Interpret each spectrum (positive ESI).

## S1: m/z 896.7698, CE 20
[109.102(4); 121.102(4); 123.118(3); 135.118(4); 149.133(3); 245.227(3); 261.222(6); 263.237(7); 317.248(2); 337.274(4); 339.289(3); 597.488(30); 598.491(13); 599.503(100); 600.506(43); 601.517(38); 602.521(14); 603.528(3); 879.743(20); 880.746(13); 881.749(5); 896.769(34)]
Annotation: Lipid: TG 54:6 (C57H98O6, [M+NH4]+). Eluted at 8.3 min.
Assigned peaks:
- 896.769 = C57H102NO6+ precursor
- 880.746 = C57H100O6+•
- 879.743 = C57H99O6+ loss of NH3
- 601.517 = C39H69O4+
- 599.503 = C39H67O4+
- 597.488 = C39H65O4+
- 263.237 = C18H31O+
- 261.222 = C18H29O+
- 121.102 = C9H13+
- 109.102 = C8H13+

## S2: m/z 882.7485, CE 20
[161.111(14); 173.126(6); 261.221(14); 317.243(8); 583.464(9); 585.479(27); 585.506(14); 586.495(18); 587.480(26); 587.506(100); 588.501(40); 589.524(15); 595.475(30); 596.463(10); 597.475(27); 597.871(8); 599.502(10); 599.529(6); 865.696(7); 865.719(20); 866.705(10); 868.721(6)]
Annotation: The ion is C56H100NO6+. (p = 0.97). Eluted at 8.1 min.
Assigned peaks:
- 599.502 = C39H67O4+
- 597.475 = C38H63NO4+•
- 595.475 = C39H63O4+
- 588.501 = C37H66NO4+
- 587.506 = C38H67O4+
- 586.495 = C38H66O4+•
- 585.506 = C35H69O6+
- 585.479 = C37H63NO4+•
- 261.221 = C18H29O+

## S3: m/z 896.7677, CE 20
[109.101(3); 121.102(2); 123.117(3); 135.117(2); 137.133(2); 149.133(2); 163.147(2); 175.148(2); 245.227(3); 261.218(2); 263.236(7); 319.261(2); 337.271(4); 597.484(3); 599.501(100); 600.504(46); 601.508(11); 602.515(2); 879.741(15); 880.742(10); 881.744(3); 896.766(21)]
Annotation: triacylglycerol; TG 54:6; C57H98O6; [M+NH4]+. Only the total of carbons and double bonds is known. Eluted at 8.1 min.
Assigned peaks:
- 896.766 = C57H102NO6+ precursor
- 880.742 = C56H98NO6+ loss of CH4
- 879.741 = C57H99O6+ loss of NH3
- 599.501 = C39H67O4+
- 263.236 = C18H31O+

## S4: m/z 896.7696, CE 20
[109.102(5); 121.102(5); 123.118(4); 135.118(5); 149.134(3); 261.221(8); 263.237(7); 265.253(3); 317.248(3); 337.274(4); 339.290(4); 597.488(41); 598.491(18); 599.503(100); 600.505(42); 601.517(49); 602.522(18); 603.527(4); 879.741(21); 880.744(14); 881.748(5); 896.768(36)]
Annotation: Lipid: TG 54:6 (C57H98O6, [M+NH4]+). Eluted at 8.3 min.
Assigned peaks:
- 896.768 = C57H102NO6+ precursor
- 880.744 = C56H98NO6+ loss of CH4
- 879.741 = C57H99O6+ loss of NH3
- 601.517 = C39H69O4+
- 599.503 = C39H67O4+
- 597.488 = C39H65O4+
- 337.274 = C21H37O3+
- 263.237 = C18H31O+
- 261.221 = C18H29O+
- 135.118 = C10H15+
- 121.102 = C9H13+
- 109.102 = C8H13+

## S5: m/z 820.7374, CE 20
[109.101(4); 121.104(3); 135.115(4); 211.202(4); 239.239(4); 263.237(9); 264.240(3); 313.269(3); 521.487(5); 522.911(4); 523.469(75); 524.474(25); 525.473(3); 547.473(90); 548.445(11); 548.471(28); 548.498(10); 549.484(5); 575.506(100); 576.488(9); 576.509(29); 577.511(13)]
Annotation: The ion is C51H98NO6+. (p = 1.00). Eluted at 8.3 min.
Assigned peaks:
- 575.506 = C37H67O4+
- 549.484 = C35H65O4+
- 548.471 = C34H62NO4+
- 548.445 = C34H60O5+•
- 547.473 = C35H63O4+
- 523.469 = C33H63O4+
- 263.237 = C18H31O+
- 239.239 = C16H31O+

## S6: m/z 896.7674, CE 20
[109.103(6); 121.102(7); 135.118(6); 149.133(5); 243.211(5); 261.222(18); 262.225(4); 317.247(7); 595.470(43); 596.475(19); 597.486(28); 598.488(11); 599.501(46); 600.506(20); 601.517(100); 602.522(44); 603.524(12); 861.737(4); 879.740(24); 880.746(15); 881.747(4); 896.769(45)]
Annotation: Level 3: TG 54:6 | C57H98O6 | [M+NH4]+. Sum composition; the individual chains are not resolved. Eluted at 8.4 min.
Assigned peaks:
- 896.769 = C57H102NO6+ precursor
- 880.746 = C57H100O6+•
- 879.740 = C57H99O6+ loss of NH3
- 861.737 = C57H97O5+ loss of H2O + NH3
- 601.517 = C39H69O4+
- 599.501 = C39H67O4+
- 597.486 = C39H65O4+
- 595.470 = C39H63O4+
- 317.247 = C21H33O2+
- 261.222 = C18H29O+
- 243.211 = C18H27+
- 149.133 = C11H17+
- 121.102 = C9H13+

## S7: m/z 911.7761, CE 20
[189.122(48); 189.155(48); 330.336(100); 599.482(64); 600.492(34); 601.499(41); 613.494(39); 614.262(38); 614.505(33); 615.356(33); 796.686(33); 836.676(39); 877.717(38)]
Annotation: The ion is C57H103N2O6+. Another ion of the same compound would help confirm this. (p = 0.96). Eluted at 8.2 min.
Assigned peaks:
- 796.686 = C51H90NO5+
- 614.505 = C38H66N2O4+•
- 613.494 = C38H65N2O4+
- 599.482 = C37H63N2O4+
- 330.336 = C20H44NO2+
- 189.122 = C8H17N2O3+

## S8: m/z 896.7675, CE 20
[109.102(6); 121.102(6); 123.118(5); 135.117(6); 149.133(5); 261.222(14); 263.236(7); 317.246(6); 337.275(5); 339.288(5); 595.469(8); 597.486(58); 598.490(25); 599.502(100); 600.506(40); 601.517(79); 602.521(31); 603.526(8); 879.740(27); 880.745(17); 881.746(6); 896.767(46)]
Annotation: [M+NH4]+ of TG 54:6, C57H98O6 (rule-based lipid annotation). Eluted at 8.3 min.
Assigned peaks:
- 896.767 = C57H102NO6+ precursor
- 880.745 = C56H98NO6+ loss of CH4
- 879.740 = C57H99O6+ loss of NH3
- 601.517 = C39H69O4+
- 599.502 = C39H67O4+
- 597.486 = C39H65O4+
- 595.469 = C39H63O4+
- 339.288 = C21H39O3+
- 337.275 = C21H37O3+
- 317.246 = C21H33O2+
- 263.236 = C18H31O+
- 261.222 = C18H29O+
- 149.133 = C11H17+
- 135.117 = C10H15+
- 123.118 = C9H15+
- 121.102 = C9H13+
- 109.102 = C8H13+

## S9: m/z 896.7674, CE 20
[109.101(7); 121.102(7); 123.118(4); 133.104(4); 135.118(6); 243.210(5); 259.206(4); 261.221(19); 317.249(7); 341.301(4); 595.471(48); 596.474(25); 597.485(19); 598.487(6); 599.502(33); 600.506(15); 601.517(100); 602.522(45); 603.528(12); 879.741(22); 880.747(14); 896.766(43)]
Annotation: Lipid: TG 54:6 (C57H98O6, [M+NH4]+). Eluted at 8.4 min.
Assigned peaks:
- 896.766 = C57H102NO6+ precursor
- 880.747 = C57H100O6+•
- 879.741 = C57H99O6+ loss of NH3
- 601.517 = C39H69O4+
- 599.502 = C39H67O4+
- 597.485 = C39H65O4+
- 595.471 = C39H63O4+
- 317.249 = C21H33O2+
- 261.221 = C18H29O+
- 243.210 = C18H27+
- 135.118 = C10H15+
- 121.102 = C9H13+
- 109.101 = C8H13+

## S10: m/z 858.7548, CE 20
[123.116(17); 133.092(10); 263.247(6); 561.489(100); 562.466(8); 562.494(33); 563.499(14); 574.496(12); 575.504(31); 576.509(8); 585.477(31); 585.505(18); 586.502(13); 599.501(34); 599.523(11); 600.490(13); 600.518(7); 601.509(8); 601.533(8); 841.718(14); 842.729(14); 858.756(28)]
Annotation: The ion is C54H100NO6+. (p = 0.95). Eluted at 8.3 min.
Assigned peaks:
- 858.756 = C54H100NO6+ precursor
- 842.729 = C53H96NO6+ loss of CH4
- 600.518 = C35H70NO6+
- 599.523 = C36H71O6+
- 599.501 = C39H67O4+
- 586.502 = C34H68NO6+
- 585.505 = C35H69O6+
- 585.477 = C37H63NO4+•
- 575.504 = C37H67O4+
- 574.496 = C37H66O4+•
- 561.489 = C36H65O4+
- 123.116 = C9H15+

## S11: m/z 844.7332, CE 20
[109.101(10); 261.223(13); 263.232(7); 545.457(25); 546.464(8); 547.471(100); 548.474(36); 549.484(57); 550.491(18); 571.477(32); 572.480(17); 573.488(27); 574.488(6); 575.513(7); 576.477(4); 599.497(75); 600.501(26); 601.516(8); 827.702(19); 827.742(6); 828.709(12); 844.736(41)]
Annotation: The ion is C53H98NO6+. Likely class: Glycerolipids. (p = 0.99). Eluted at 8.1 min.
Assigned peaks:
- 844.736 = C53H98NO6+ precursor
- 828.709 = C52H94NO6+ loss of CH4
- 601.516 = C39H69O4+
- 573.488 = C37H65O4+
- 572.480 = C37H64O4+•
- 549.484 = C35H65O4+
- 547.471 = C35H63O4+
- 545.457 = C35H61O4+
- 261.223 = C18H29O+
- 109.101 = C8H13+

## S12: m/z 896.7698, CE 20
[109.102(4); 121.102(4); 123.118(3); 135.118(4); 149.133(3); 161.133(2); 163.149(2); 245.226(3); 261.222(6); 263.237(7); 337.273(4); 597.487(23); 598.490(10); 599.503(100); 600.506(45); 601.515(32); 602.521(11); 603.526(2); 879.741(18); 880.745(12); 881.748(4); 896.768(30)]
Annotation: [M+NH4]+ of TG 54:6, C57H98O6 (rule-based lipid annotation). Eluted at 8.3 min.
Assigned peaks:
- 896.768 = C57H102NO6+ precursor
- 880.745 = C56H98NO6+ loss of CH4
- 879.741 = C57H99O6+ loss of NH3
- 601.515 = C39H69O4+
- 599.503 = C39H67O4+
- 597.487 = C39H65O4+
- 337.273 = C21H37O3+
- 263.237 = C18H31O+
- 261.222 = C18H29O+
- 121.102 = C9H13+
- 109.102 = C8H13+

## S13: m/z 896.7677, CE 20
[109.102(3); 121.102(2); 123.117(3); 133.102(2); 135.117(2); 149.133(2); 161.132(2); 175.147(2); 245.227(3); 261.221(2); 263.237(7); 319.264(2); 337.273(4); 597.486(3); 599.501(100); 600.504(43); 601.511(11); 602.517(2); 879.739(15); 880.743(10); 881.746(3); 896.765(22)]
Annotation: Level 3: TG 54:6 | C57H98O6 | [M+NH4]+. Sum composition; the individual chains are not resolved. Eluted at 8.2 min.
Assigned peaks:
- 896.765 = C57H102NO6+ precursor
- 880.743 = C56H98NO6+ loss of CH4
- 879.739 = C57H99O6+ loss of NH3
- 599.501 = C39H67O4+
- 263.237 = C18H31O+

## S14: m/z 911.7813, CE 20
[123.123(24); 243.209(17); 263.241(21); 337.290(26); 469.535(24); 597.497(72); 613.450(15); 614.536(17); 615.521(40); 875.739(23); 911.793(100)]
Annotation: The ion is C57H103N2O6+. Another ion of the same compound would help confirm this. (p = 0.96). Eluted at 8.3 min.
Assigned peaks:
- 875.739 = C57H97NO5+•
- 615.521 = C39H69NO4+•
- 614.536 = C36H72NO6+
- 613.450 = C38H61O6+
- 597.497 = C38H65N2O3+
- 337.290 = C25H37+

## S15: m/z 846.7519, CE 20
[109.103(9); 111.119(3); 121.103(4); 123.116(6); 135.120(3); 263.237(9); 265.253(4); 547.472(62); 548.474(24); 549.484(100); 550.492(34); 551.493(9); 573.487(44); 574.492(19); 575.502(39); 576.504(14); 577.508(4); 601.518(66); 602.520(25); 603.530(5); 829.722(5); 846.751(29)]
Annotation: Lipid: TG 50:3 (C53H96O6, [M+NH4]+). Eluted at 8.4 min.
Assigned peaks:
- 846.751 = C53H100NO6+ precursor
- 829.722 = C53H97O6+ loss of NH3
- 603.530 = C39H71O4+
- 601.518 = C39H69O4+
- 575.502 = C37H67O4+
- 573.487 = C37H65O4+
- 549.484 = C35H65O4+
- 547.472 = C35H63O4+
- 263.237 = C18H31O+
- 123.116 = C9H15+

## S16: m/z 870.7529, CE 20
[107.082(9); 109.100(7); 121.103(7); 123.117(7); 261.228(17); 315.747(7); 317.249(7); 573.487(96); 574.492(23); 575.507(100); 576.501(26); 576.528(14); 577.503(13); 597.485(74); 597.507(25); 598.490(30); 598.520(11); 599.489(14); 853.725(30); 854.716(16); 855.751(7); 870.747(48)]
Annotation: The ion is C55H100NO6+. (p = 0.98). Eluted at 8.3 min.
Assigned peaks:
- 870.747 = C55H100NO6+ precursor
- 853.725 = C55H97O6+ loss of NH3
- 599.489 = C38H65NO4+•
- 598.520 = C39H68NO3+
- 597.507 = C36H69O6+
- 597.485 = C39H65O4+
- 577.503 = C36H67NO4+•
- 576.528 = C41H68O+•
- 576.501 = C36H66NO4+
- 575.507 = C37H67O4+
- 573.487 = C37H65O4+
- 317.249 = C21H33O2+
- 123.117 = C9H15+
- 109.100 = C8H13+

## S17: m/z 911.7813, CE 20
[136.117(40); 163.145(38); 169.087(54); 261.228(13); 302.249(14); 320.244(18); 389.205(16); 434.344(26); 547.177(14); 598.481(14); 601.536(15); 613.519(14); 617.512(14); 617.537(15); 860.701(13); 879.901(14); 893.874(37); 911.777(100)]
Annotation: The ion is C57H103N2O6+. Another ion of the same compound would help confirm this. (p = 0.96). Eluted at 8.2 min.
Assigned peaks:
- 911.777 = C57H103N2O6+ precursor
- 617.537 = C39H71NO4+•
- 617.512 = C39H69O5+
- 601.536 = C36H73O6+
- 598.481 = C38H64NO4+
- 434.344 = C30H44NO+
- 389.205 = C21H29N2O5+
- 320.244 = C16H34NO5+
- 302.249 = C20H32NO+
- 169.087 = C12H11N+•
- 163.145 = C7H19N2O2+

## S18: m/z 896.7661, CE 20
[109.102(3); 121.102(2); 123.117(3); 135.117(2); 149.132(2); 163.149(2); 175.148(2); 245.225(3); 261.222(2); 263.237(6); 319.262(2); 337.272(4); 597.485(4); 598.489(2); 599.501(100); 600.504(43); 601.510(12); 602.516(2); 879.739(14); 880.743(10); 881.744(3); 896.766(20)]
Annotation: Lipid: TG 54:6 (C57H98O6, [M+NH4]+). Sum composition; the individual chains are not resolved. Eluted at 8.2 min.
Assigned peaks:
- 896.766 = C57H102NO6+ precursor
- 880.743 = C56H98NO6+ loss of CH4
- 879.739 = C57H99O6+ loss of NH3
- 599.501 = C39H67O4+
- 337.272 = C21H37O3+
- 263.237 = C18H31O+

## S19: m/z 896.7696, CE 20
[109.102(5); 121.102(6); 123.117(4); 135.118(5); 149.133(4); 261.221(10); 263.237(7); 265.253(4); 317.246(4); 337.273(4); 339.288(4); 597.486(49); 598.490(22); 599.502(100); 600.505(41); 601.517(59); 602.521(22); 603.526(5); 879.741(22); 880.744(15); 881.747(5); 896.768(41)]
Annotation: triacylglycerol; TG 54:6; C57H98O6; [M+NH4]+. Only the total of carbons and double bonds is known. Eluted at 8.3 min.
Assigned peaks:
- 896.768 = C57H102NO6+ precursor
- 880.744 = C56H98NO6+ loss of CH4
- 879.741 = C57H99O6+ loss of NH3
- 601.517 = C39H69O4+
- 599.502 = C39H67O4+
- 597.486 = C39H65O4+
- 337.273 = C21H37O3+
- 317.246 = C21H33O2+
- 263.237 = C18H31O+
- 261.221 = C18H29O+
- 149.133 = C11H17+
- 135.118 = C10H15+
- 123.117 = C9H15+
- 121.102 = C9H13+
- 109.102 = C8H13+

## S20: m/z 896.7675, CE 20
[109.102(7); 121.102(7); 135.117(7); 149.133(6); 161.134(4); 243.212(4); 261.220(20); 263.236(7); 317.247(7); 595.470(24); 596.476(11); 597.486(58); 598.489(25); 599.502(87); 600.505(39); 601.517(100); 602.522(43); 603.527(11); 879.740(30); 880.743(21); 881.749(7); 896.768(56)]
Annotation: The ion is C57H102NO6+. (p = 1.00). Eluted at 8.3 min.
Assigned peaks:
- 896.768 = C57H102NO6+ precursor
- 880.743 = C56H98NO6+ loss of CH4
- 879.740 = C57H99O6+ loss of NH3
- 601.517 = C39H69O4+
- 599.502 = C39H67O4+
- 597.486 = C39H65O4+
- 595.470 = C39H63O4+
- 317.247 = C21H33O2+
- 263.236 = C18H31O+
- 261.220 = C18H29O+
- 243.212 = C18H27+
- 149.133 = C11H17+
- 135.117 = C10H15+
- 121.102 = C9H13+
- 109.102 = C8H13+

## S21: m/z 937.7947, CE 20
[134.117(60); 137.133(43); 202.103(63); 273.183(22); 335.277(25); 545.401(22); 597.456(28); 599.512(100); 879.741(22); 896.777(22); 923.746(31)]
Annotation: The ion is C59H105N2O6+. Another ion of the same compound would help confirm this. (p = 0.98). Eluted at 8.3 min.
Assigned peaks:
- 896.777 = C57H102NO6+ loss of C2H3N
- 879.741 = C57H99O6+ loss of C2H6N2
- 597.456 = C38H61O5+
- 335.277 = C18H39O5+
- 273.183 = C18H25O2+
- 137.133 = C10H17+
- 134.117 = C6H16NO2+

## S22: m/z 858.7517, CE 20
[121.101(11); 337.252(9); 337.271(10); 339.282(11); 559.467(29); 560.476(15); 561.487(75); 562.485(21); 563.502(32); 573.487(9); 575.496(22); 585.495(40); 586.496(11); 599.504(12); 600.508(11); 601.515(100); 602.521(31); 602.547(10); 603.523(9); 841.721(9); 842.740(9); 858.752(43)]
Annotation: The ion is C54H100NO6+. Likely class: Glycerolipids. (p = 0.99). Eluted at 8.4 min.
Assigned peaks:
- 858.752 = C54H100NO6+ precursor
- 601.515 = C39H69O4+
- 600.508 = C39H68O4+•
- 599.504 = C39H67O4+
- 573.487 = C37H65O4+
- 563.502 = C36H67O4+
- 562.485 = C35H64NO4+
- 561.487 = C36H65O4+
- 560.476 = C36H64O4+•
- 337.252 = C24H33O+
- 121.101 = C9H13+

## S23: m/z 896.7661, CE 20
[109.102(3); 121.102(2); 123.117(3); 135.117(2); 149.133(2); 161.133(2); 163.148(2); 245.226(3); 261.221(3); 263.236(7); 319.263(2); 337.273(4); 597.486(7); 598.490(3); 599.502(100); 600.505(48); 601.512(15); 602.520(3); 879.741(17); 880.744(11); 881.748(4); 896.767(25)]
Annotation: Level 3: TG 54:6 | C57H98O6 | [M+NH4]+. Eluted at 8.2 min.
Assigned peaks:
- 896.767 = C57H102NO6+ precursor
- 880.744 = C56H98NO6+ loss of CH4
- 879.741 = C57H99O6+ loss of NH3
- 599.502 = C39H67O4+
- 597.486 = C39H65O4+
- 337.273 = C21H37O3+
- 263.236 = C18H31O+

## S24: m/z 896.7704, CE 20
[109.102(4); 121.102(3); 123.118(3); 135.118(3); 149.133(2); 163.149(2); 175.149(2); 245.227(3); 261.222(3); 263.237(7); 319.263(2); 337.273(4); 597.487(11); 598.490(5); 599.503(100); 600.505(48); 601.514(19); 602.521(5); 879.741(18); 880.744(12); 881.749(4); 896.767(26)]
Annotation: triacylglycerol; TG 54:6; C57H98O6; [M+NH4]+. Eluted at 8.2 min.
Assigned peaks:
- 896.767 = C57H102NO6+ precursor
- 880.744 = C56H98NO6+ loss of CH4
- 879.741 = C57H99O6+ loss of NH3
- 599.503 = C39H67O4+
- 597.487 = C39H65O4+
- 337.273 = C21H37O3+
- 263.237 = C18H31O+

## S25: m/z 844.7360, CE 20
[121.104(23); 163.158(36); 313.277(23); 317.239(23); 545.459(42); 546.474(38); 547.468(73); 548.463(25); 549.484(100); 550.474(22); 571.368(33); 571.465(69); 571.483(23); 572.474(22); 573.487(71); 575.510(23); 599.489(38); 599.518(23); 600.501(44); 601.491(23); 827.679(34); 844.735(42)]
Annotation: The ion is C53H98NO6+. Likely class: Glycerolipids. (p = 0.97). Eluted at 8.2 min.
Assigned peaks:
- 844.735 = C53H98NO6+ precursor
- 600.501 = C38H66NO4+
- 599.489 = C38H65NO4+•
- 573.487 = C37H65O4+
- 549.484 = C35H65O4+
- 547.468 = C35H63O4+
- 546.474 = C31H64NO6+
- 545.459 = C35H61O4+
- 313.277 = C22H35N+•

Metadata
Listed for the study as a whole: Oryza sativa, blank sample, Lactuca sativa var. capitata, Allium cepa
Mass spectrometer: Waters Xevo G2 Q-Tof
This injection: cultivar: Tsurunoko; tissue: seed; organism: Glycine max
Study: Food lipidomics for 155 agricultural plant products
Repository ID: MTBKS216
